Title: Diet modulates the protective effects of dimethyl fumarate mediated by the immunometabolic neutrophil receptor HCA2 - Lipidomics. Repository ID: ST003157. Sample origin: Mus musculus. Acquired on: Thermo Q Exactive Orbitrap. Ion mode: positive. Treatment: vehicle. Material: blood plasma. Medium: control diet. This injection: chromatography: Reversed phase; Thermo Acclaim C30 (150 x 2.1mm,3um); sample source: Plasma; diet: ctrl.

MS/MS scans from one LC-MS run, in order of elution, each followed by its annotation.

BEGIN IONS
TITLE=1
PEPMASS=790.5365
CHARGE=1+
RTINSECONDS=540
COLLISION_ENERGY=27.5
67.0546 32 C5H7+
79.0545 29 C6H7+
81.0702 44 C6H9+
91.0545 34 C7H7+
91.9515 36
93.0702 30 C7H9+
95.0859 42 C7H11+
121.1015 27 C9H13+
184.0739 83 C5H15NO4P+
649.5200 100 C43H69O4+
END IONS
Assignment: Composition C45H77NO8P+; not identified further. Class: Glycerophospholipids.

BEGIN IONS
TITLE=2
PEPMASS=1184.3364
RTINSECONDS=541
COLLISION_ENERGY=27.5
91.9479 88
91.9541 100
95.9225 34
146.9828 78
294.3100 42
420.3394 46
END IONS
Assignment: Not annotated.

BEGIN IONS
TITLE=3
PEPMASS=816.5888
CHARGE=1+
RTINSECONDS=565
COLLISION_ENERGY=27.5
86.0967 5 C5H12N+
184.0740 100 C5H15NO4P+
END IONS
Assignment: [M+H]+ of PC O-40:8, C48H82NO7P (rule-based lipid annotation).

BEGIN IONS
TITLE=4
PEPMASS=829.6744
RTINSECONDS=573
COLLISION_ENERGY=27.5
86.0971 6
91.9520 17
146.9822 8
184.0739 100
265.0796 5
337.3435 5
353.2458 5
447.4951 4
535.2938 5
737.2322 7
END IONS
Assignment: No confident match or formula.

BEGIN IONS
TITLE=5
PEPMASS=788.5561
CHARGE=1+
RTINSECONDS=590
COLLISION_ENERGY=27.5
86.0967 29 C5H12N+
91.9482 5
146.9822 61 C2H5NaO4P+
184.0739 100
185.0775 30
186.0784 28
187.0814 6
279.2690 11
605.4933 18
729.4844 21 C41H71NaO7P+ loss of C3H9N
END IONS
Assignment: Composition C44H80NNaO7P+; not identified further. Class: Glycerophospholipids.

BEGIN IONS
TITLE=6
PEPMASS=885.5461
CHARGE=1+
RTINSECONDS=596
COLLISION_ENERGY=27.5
91.9495 4
95.0860 3
265.0088 5 C6H11NaO8P+
283.0198 100 C6H13NaO9P+
603.5372 15
625.5217 5
END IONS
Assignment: Likely formula C45H83O13P ([M+Na]+, ion C45H83NaO13P+).

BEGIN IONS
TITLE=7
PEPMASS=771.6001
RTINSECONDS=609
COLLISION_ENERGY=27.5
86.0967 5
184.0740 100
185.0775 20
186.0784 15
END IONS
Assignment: Unknown.

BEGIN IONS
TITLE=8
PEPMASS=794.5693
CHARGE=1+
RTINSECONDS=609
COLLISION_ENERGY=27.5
86.0967 6 C5H12N+
146.9823 6 C2H5NaO4P+
184.0741 100
611.5042 3
END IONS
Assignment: Composition C43H82NNaO8P+; not identified further. Class: Glycerophospholipids. Another ion of the same compound would help confirm this.

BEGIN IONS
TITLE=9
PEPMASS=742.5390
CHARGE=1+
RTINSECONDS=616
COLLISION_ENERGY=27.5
86.0967 4
184.0740 100 C5H15NO4P+
END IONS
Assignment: [M+H]+ of PE 36:3, C41H76NO8P.

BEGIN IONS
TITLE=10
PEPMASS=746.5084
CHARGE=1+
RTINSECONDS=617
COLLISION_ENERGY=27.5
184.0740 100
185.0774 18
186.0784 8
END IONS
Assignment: Composition C41H74NNaO7P+; not identified further. Class: Glycerophospholipids. Another ion of the same compound would help confirm this.

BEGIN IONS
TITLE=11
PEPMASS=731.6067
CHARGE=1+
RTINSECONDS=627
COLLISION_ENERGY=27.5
86.0967 4
184.0741 100 C5H15NO4P+
END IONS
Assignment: Composition C41H84N2O6P+; not identified further.

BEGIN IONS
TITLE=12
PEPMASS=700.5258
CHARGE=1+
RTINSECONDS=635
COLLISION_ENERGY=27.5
67.0546 6 C5H7+
69.0702 7 C5H9+
81.0702 12 C6H9+
91.9509 7
95.0858 12 C7H11+
109.1015 8 C8H13+
266.2856 11 C18H36N+
313.2749 6 C19H37O3+
337.2748 100 C21H37O3+
364.2618 20
END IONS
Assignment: Composition C39H75NO7P+; not identified further. Class: Glycerophospholipids.

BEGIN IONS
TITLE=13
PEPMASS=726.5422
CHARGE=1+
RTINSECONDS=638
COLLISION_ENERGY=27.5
57.0704 8 C4H9+
67.0545 8 C5H7+
69.0702 9 C5H9+
71.0859 8 C5H11+
81.0703 12 C6H9+
83.0858 8 C6H11+
95.0859 12 C7H11+
337.2747 100 C21H37O3+
339.2895 10 C21H39O3+
390.2780 22
END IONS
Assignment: Likely formula C41H76NO7P ([M+H]+, ion C41H77NO7P+). Class: Glycerophospholipids.

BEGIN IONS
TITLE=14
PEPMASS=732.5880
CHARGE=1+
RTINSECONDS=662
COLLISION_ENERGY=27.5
86.0968 4
91.9504 5
184.0739 100 C5H15NO4P+
END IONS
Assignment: ether phosphatidylcholine; PC O-33:1; C41H82NO7P; [M+H]+.

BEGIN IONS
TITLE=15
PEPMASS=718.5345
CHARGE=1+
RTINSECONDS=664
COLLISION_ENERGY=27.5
57.0704 13 C4H9+
71.0858 11 C5H11+
81.0702 12 C6H9+
83.0858 15 C6H11+
91.9538 14
95.0857 18 C7H11+
109.1014 13 C8H13+
184.0738 19 C5H15NO4P+
265.2536 10 C18H33O+
577.5208 100 C37H69O4+
END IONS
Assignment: Composition C39H77NO8P+; not identified further. Class: Glycerophospholipids.

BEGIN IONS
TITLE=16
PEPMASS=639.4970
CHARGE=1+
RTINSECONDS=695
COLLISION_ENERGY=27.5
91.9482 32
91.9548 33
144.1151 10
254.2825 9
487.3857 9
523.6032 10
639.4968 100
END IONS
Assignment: No confident match or formula.

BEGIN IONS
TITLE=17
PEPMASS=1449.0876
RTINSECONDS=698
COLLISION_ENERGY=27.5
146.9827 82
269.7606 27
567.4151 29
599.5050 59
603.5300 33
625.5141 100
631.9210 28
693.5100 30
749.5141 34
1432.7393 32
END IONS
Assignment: No confident match or formula.

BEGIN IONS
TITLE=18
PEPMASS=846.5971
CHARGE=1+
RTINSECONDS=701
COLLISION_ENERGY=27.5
86.0967 9 C5H12N+
146.9821 9 C2H5NaO4P+
184.0740 100
663.5352 9
END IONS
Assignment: Composition C47H86NNaO8P+; not identified further. Class: Glycerophospholipids.

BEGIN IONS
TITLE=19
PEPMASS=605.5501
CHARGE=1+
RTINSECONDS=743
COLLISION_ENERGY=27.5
57.0704 67 C4H9+
69.0702 48 C5H9+
71.0857 69 C5H11+
81.0702 75 C6H9+
83.0858 76 C6H11+
85.1014 50 C6H13+
95.0858 100 C7H11+
97.1018 65 C7H13+
109.1014 63 C8H13+
605.5519 83 C39H73O4+ (precursor)
END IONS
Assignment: Likely formula C39H74O5 ([M+H-H2O]+, ion C39H73O4+). Class: Glycerolipids.

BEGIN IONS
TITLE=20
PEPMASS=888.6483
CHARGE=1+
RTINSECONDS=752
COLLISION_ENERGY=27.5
77.0556 4
86.0969 4
91.9507 25
184.0739 100 C5H15NO4P+
296.6956 4
317.6610 4
371.9569 4
406.0547 5
463.5312 4
657.5692 4
END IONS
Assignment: phosphatidylcholine; PC 44:7; C52H90NO8P; [M+H]+.
